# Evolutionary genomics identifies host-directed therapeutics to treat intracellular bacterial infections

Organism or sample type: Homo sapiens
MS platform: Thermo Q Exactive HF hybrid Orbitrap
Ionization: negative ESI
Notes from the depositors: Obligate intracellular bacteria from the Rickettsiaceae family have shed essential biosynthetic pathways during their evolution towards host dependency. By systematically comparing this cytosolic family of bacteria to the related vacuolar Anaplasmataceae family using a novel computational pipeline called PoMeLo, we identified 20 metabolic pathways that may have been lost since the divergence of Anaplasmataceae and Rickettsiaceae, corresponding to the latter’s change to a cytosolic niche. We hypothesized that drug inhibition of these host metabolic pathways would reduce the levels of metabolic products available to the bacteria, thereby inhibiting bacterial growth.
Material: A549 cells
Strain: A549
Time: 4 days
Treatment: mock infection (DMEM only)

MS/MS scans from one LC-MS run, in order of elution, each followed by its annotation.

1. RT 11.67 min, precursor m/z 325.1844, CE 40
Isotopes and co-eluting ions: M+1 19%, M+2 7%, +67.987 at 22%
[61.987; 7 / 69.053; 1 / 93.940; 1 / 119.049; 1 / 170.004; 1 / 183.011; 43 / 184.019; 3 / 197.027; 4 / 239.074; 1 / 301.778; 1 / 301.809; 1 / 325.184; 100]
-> The ion is C18H29O3S-. Class: Benzene and substituted derivatives.
Annotated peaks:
  183.011: C8H7O3S-
  197.027: C9H9O3S-
  325.184: C18H29O3S- precursor

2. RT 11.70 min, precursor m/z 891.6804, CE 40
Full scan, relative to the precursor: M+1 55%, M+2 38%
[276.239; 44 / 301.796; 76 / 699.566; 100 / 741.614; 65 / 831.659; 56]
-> No annotation.

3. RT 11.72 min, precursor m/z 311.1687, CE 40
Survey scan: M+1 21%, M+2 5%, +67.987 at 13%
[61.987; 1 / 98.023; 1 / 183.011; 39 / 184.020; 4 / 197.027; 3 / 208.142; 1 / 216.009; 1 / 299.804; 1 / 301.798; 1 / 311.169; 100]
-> Likely formula C17H28O3S ([M-H]-, ion C17H27O3S-). Class: Benzene and substituted derivatives.
Annotated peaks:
  183.011: C8H7O3S-
  197.027: C9H9O3S-
  311.169: C17H27O3S- precursor
Candidates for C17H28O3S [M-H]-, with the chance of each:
  4-undecan-3-ylbenzenesulfonic acid, CCCCCCCCC(CC)c1ccc(S(=O)(=O)O)cc1 0.13
  4-undecan-6-ylbenzenesulfonic acid, CCCCCC(CCCCC)c1ccc(S(=O)(=O)O)cc1 0.11
  C11-LAS, CCCCCCC(CCCC)c1ccc(S(=O)(=O)O)cc1 0.07
  4-undecan-2-ylbenzenesulfonic acid, CCCCCCCCCC(C)c1ccc(S(=O)(=O)O)cc1 0.07
  none of these 0.62

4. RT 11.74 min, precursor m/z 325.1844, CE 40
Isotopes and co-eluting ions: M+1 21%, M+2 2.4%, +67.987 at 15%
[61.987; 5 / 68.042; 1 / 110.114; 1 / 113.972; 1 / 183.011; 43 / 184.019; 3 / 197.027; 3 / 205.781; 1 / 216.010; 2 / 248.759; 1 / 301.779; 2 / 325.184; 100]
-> The ion is C18H29O3S-. Class: Benzene and substituted derivatives.
Annotated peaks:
  183.011: C8H7O3S-
  197.027: C9H9O3S-
  325.184: C18H29O3S- precursor

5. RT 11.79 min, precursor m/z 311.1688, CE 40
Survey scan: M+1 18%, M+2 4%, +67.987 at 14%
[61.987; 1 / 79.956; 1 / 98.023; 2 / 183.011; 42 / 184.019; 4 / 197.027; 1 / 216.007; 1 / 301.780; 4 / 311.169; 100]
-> Likely formula C17H28O3S ([M-H]-, ion C17H27O3S-). Class: Benzene and substituted derivatives.
Annotated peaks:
  183.011: C8H7O3S-
  311.169: C17H27O3S- precursor
Candidates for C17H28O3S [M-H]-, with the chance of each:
  4-undecan-3-ylbenzenesulfonic acid, CCCCCCCCC(CC)c1ccc(S(=O)(=O)O)cc1 0.13
  4-undecan-6-ylbenzenesulfonic acid, CCCCCC(CCCCC)c1ccc(S(=O)(=O)O)cc1 0.11
  C11-LAS, CCCCCCC(CCCC)c1ccc(S(=O)(=O)O)cc1 0.07
  4-undecan-2-ylbenzenesulfonic acid, CCCCCCCCCC(C)c1ccc(S(=O)(=O)O)cc1 0.07
  none of these 0.62

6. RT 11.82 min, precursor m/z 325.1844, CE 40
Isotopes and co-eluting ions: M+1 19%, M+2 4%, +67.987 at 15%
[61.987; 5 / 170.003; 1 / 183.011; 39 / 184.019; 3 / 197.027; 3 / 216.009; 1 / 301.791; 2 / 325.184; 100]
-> The ion is C18H29O3S-. Class: Benzene and substituted derivatives.
Annotated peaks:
  183.011: C8H7O3S-
  197.027: C9H9O3S-
  325.184: C18H29O3S- precursor

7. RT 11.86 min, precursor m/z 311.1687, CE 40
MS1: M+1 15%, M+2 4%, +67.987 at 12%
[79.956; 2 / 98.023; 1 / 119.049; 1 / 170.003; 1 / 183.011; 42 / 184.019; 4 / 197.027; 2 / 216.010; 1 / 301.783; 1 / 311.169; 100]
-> Likely formula C17H28O3S ([M-H]-, ion C17H27O3S-). Class: Benzene and substituted derivatives.
Annotated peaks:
  183.011: C8H7O3S-
  184.019: C8H8O3S-•
  197.027: C9H9O3S-
  311.169: C17H27O3S- precursor
Candidates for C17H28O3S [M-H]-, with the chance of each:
  4-undecan-3-ylbenzenesulfonic acid, CCCCCCCCC(CC)c1ccc(S(=O)(=O)O)cc1 0.13
  4-undecan-6-ylbenzenesulfonic acid, CCCCCC(CCCCC)c1ccc(S(=O)(=O)O)cc1 0.11
  C11-LAS, CCCCCCC(CCCC)c1ccc(S(=O)(=O)O)cc1 0.07
  4-undecan-2-ylbenzenesulfonic acid, CCCCCCCCCC(C)c1ccc(S(=O)(=O)O)cc1 0.07
  none of these 0.62

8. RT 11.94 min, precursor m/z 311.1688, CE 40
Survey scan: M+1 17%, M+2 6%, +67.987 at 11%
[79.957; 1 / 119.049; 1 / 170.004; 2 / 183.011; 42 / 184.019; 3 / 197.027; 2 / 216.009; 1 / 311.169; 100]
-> Likely formula C17H28O3S ([M-H]-, ion C17H27O3S-). Class: Benzene and substituted derivatives.
Annotated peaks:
  183.011: C8H7O3S-
  197.027: C9H9O3S-
  311.169: C17H27O3S- precursor
Candidates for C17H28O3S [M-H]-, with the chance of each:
  4-undecan-3-ylbenzenesulfonic acid, CCCCCCCCC(CC)c1ccc(S(=O)(=O)O)cc1 0.13
  4-undecan-6-ylbenzenesulfonic acid, CCCCCC(CCCCC)c1ccc(S(=O)(=O)O)cc1 0.11
  C11-LAS, CCCCCCC(CCCC)c1ccc(S(=O)(=O)O)cc1 0.07
  4-undecan-2-ylbenzenesulfonic acid, CCCCCCCCCC(C)c1ccc(S(=O)(=O)O)cc1 0.07
  none of these 0.62

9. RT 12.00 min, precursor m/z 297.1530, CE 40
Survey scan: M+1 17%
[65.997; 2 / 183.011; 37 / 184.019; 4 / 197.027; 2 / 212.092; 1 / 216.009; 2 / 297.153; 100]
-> Likely formula C16H26O3S ([M-H]-, ion C16H25O3S-). Class: Benzene and substituted derivatives.
Annotated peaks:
  183.011: C8H7O3S-
  184.019: C8H8O3S-•
  197.027: C9H9O3S-
  297.153: C16H25O3S- precursor
Candidates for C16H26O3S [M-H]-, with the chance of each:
  4-decan-3-ylbenzenesulfonic acid, CCCCCCCC(CC)c1ccc(S(=O)(=O)O)cc1 0.19
  4-decan-2-ylbenzenesulfonic acid, CCCCCCCCC(C)c1ccc(S(=O)(=O)O)cc1 0.07
  4-decylbenzenesulfonic acid, CCCCCCCCCCc1ccc(S(=O)(=O)O)cc1 0.05
  4-decan-5-ylbenzenesulfonic acid, CCCCCC(CCCC)c1ccc(S(=O)(=O)O)cc1 0.04
  C10-LAS, CCCCCCC(CCC)c1ccc(S(=O)(=O)O)cc1 0.04
  none of these 0.61

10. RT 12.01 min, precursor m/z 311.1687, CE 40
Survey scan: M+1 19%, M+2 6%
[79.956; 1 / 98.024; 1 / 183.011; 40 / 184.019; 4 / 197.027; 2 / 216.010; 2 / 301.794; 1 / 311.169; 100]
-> Likely formula C17H28O3S ([M-H]-, ion C17H27O3S-). Class: Benzene and substituted derivatives.
Annotated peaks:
  183.011: C8H7O3S-
  197.027: C9H9O3S-
  311.169: C17H27O3S- precursor
Candidates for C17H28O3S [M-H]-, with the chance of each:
  4-undecan-3-ylbenzenesulfonic acid, CCCCCCCCC(CC)c1ccc(S(=O)(=O)O)cc1 0.13
  4-undecan-6-ylbenzenesulfonic acid, CCCCCC(CCCCC)c1ccc(S(=O)(=O)O)cc1 0.11
  C11-LAS, CCCCCCC(CCCC)c1ccc(S(=O)(=O)O)cc1 0.07
  4-undecan-2-ylbenzenesulfonic acid, CCCCCCCCCC(C)c1ccc(S(=O)(=O)O)cc1 0.07
  none of these 0.62

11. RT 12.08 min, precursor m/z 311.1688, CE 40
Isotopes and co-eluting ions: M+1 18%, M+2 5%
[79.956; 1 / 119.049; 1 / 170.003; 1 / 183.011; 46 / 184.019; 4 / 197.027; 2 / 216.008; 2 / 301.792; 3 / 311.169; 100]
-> Likely formula C17H28O3S ([M-H]-, ion C17H27O3S-). Class: Benzene and substituted derivatives.
Annotated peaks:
  183.011: C8H7O3S-
  197.027: C9H9O3S-
  311.169: C17H27O3S- precursor
Candidates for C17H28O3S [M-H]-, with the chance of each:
  4-undecan-3-ylbenzenesulfonic acid, CCCCCCCCC(CC)c1ccc(S(=O)(=O)O)cc1 0.13
  4-undecan-6-ylbenzenesulfonic acid, CCCCCC(CCCCC)c1ccc(S(=O)(=O)O)cc1 0.11
  C11-LAS, CCCCCCC(CCCC)c1ccc(S(=O)(=O)O)cc1 0.07
  4-undecan-2-ylbenzenesulfonic acid, CCCCCCCCCC(C)c1ccc(S(=O)(=O)O)cc1 0.07
  none of these 0.62

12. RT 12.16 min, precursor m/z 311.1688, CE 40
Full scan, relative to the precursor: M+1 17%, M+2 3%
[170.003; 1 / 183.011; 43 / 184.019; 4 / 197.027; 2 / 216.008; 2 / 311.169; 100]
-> Likely formula C17H28O3S ([M-H]-, ion C17H27O3S-). Class: Benzene and substituted derivatives.
Annotated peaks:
  183.011: C8H7O3S-
  197.027: C9H9O3S-
  311.169: C17H27O3S- precursor
Candidates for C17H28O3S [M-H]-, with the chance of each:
  4-undecan-3-ylbenzenesulfonic acid, CCCCCCCCC(CC)c1ccc(S(=O)(=O)O)cc1 0.13
  4-undecan-6-ylbenzenesulfonic acid, CCCCCC(CCCCC)c1ccc(S(=O)(=O)O)cc1 0.11
  C11-LAS, CCCCCCC(CCCC)c1ccc(S(=O)(=O)O)cc1 0.07
  4-undecan-2-ylbenzenesulfonic acid, CCCCCCCCCC(C)c1ccc(S(=O)(=O)O)cc1 0.07
  none of these 0.62

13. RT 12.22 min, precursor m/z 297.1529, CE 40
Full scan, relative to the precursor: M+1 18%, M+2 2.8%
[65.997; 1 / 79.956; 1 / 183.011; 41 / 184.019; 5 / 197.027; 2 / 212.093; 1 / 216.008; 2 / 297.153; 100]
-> Likely formula C16H26O3S ([M-H]-, ion C16H25O3S-). Class: Benzene and substituted derivatives.
Annotated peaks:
  183.011: C8H7O3S-
  184.019: C8H8O3S-•
  197.027: C9H9O3S-
  297.153: C16H25O3S- precursor
Candidates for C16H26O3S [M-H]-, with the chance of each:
  4-decan-3-ylbenzenesulfonic acid, CCCCCCCC(CC)c1ccc(S(=O)(=O)O)cc1 0.19
  4-decan-2-ylbenzenesulfonic acid, CCCCCCCCC(C)c1ccc(S(=O)(=O)O)cc1 0.07
  4-decylbenzenesulfonic acid, CCCCCCCCCCc1ccc(S(=O)(=O)O)cc1 0.05
  4-decan-5-ylbenzenesulfonic acid, CCCCCC(CCCC)c1ccc(S(=O)(=O)O)cc1 0.04
  C10-LAS, CCCCCCC(CCC)c1ccc(S(=O)(=O)O)cc1 0.04
  none of these 0.61

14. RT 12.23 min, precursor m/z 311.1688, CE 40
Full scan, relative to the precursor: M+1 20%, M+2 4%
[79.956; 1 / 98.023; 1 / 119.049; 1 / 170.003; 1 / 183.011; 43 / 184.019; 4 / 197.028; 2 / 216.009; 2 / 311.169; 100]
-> Likely formula C17H28O3S ([M-H]-, ion C17H27O3S-). Class: Benzene and substituted derivatives.
Annotated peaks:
  183.011: C8H7O3S-
  197.028: C9H9O3S-
  311.169: C17H27O3S- precursor
Candidates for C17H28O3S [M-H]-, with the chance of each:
  4-undecan-3-ylbenzenesulfonic acid, CCCCCCCCC(CC)c1ccc(S(=O)(=O)O)cc1 0.13
  4-undecan-6-ylbenzenesulfonic acid, CCCCCC(CCCCC)c1ccc(S(=O)(=O)O)cc1 0.11
  C11-LAS, CCCCCCC(CCCC)c1ccc(S(=O)(=O)O)cc1 0.07
  4-undecan-2-ylbenzenesulfonic acid, CCCCCCCCCC(C)c1ccc(S(=O)(=O)O)cc1 0.07
  none of these 0.62

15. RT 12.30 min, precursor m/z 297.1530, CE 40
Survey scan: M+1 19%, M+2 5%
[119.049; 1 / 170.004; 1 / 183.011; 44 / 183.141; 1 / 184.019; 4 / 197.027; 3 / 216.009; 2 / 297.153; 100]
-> Likely formula C16H26O3S ([M-H]-, ion C16H25O3S-). Class: Benzene and substituted derivatives.
Annotated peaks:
  183.011: C8H7O3S-
  197.027: C9H9O3S-
  297.153: C16H25O3S- precursor
Candidates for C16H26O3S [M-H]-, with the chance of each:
  4-decan-3-ylbenzenesulfonic acid, CCCCCCCC(CC)c1ccc(S(=O)(=O)O)cc1 0.19
  4-decan-2-ylbenzenesulfonic acid, CCCCCCCCC(C)c1ccc(S(=O)(=O)O)cc1 0.07
  4-decylbenzenesulfonic acid, CCCCCCCCCCc1ccc(S(=O)(=O)O)cc1 0.05
  4-decan-5-ylbenzenesulfonic acid, CCCCCC(CCCC)c1ccc(S(=O)(=O)O)cc1 0.04
  C10-LAS, CCCCCCC(CCC)c1ccc(S(=O)(=O)O)cc1 0.04
  none of these 0.61

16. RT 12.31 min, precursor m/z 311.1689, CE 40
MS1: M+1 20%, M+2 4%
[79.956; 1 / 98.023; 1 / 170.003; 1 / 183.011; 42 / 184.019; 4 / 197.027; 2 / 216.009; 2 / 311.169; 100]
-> Likely formula C17H28O3S ([M-H]-, ion C17H27O3S-). Class: Benzene and substituted derivatives.
Annotated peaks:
  183.011: C8H7O3S-
  311.169: C17H27O3S- precursor
Candidates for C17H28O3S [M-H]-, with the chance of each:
  4-undecan-3-ylbenzenesulfonic acid, CCCCCCCCC(CC)c1ccc(S(=O)(=O)O)cc1 0.13
  4-undecan-6-ylbenzenesulfonic acid, CCCCCC(CCCCC)c1ccc(S(=O)(=O)O)cc1 0.11
  C11-LAS, CCCCCCC(CCCC)c1ccc(S(=O)(=O)O)cc1 0.07
  4-undecan-2-ylbenzenesulfonic acid, CCCCCCCCCC(C)c1ccc(S(=O)(=O)O)cc1 0.07
  none of these 0.62

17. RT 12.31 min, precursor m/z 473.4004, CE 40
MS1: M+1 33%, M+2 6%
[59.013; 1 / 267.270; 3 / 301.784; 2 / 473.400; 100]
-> The ion is C31H53O3-.
Annotated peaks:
  59.013: C2H3O2-
  267.270: C18H35O-
  473.400: C31H53O3- precursor
Candidates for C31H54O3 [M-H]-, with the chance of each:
  CCC(O)(CCC(C)C1CCC2C3CCC4CC(OC(C)=O)CCC4(C)C3CCC12C)C(C)C 0.06
  CCC(CCC(C)C1(O)CCC2C3CCC4CC(OC(C)=O)CCC4(C)C3CCC21C)C(C)C 0.03
  octadecyl 2-[(4-hydroxyphenyl)methyl]-3,3-dimethylbutanoate, CCCCCCCCCCCCCCCCCCOC(=O)C(Cc1ccc(O)cc1)C(C)(C)C 0.03
  none of these 0.88

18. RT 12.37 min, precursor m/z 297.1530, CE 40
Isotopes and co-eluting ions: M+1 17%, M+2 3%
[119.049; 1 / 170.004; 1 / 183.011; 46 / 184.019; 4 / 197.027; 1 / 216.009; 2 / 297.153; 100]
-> Likely formula C16H26O3S ([M-H]-, ion C16H25O3S-). Class: Benzene and substituted derivatives.
Annotated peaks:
  183.011: C8H7O3S-
  297.153: C16H25O3S- precursor
Candidates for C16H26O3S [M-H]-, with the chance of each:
  4-decan-3-ylbenzenesulfonic acid, CCCCCCCC(CC)c1ccc(S(=O)(=O)O)cc1 0.19
  4-decan-2-ylbenzenesulfonic acid, CCCCCCCCC(C)c1ccc(S(=O)(=O)O)cc1 0.07
  4-decylbenzenesulfonic acid, CCCCCCCCCCc1ccc(S(=O)(=O)O)cc1 0.05
  4-decan-5-ylbenzenesulfonic acid, CCCCCC(CCCC)c1ccc(S(=O)(=O)O)cc1 0.04
  C10-LAS, CCCCCCC(CCC)c1ccc(S(=O)(=O)O)cc1 0.04
  none of these 0.61

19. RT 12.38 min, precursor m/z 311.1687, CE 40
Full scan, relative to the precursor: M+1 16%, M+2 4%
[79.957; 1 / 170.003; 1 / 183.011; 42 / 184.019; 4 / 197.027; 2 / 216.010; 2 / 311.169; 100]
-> Likely formula C17H28O3S ([M-H]-, ion C17H27O3S-). Class: Benzene and substituted derivatives.
Annotated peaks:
  183.011: C8H7O3S-
  197.027: C9H9O3S-
  311.169: C17H27O3S- precursor
Candidates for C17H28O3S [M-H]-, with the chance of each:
  4-undecan-3-ylbenzenesulfonic acid, CCCCCCCCC(CC)c1ccc(S(=O)(=O)O)cc1 0.13
  4-undecan-6-ylbenzenesulfonic acid, CCCCCC(CCCCC)c1ccc(S(=O)(=O)O)cc1 0.11
  C11-LAS, CCCCCCC(CCCC)c1ccc(S(=O)(=O)O)cc1 0.07
  4-undecan-2-ylbenzenesulfonic acid, CCCCCCCCCC(C)c1ccc(S(=O)(=O)O)cc1 0.07
  none of these 0.62

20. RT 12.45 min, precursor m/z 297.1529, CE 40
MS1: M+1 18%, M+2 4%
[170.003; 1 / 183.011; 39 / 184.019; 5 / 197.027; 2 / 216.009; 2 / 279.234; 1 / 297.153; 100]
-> Likely formula C16H26O3S ([M-H]-, ion C16H25O3S-). Class: Benzene and substituted derivatives.
Annotated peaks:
  183.011: C8H7O3S-
  184.019: C8H8O3S-•
  197.027: C9H9O3S-
  297.153: C16H25O3S- precursor
Candidates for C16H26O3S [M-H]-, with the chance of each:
  4-decan-3-ylbenzenesulfonic acid, CCCCCCCC(CC)c1ccc(S(=O)(=O)O)cc1 0.19
  4-decan-2-ylbenzenesulfonic acid, CCCCCCCCC(C)c1ccc(S(=O)(=O)O)cc1 0.07
  4-decylbenzenesulfonic acid, CCCCCCCCCCc1ccc(S(=O)(=O)O)cc1 0.05
  4-decan-5-ylbenzenesulfonic acid, CCCCCC(CCCC)c1ccc(S(=O)(=O)O)cc1 0.04
  C10-LAS, CCCCCCC(CCC)c1ccc(S(=O)(=O)O)cc1 0.04
  none of these 0.61
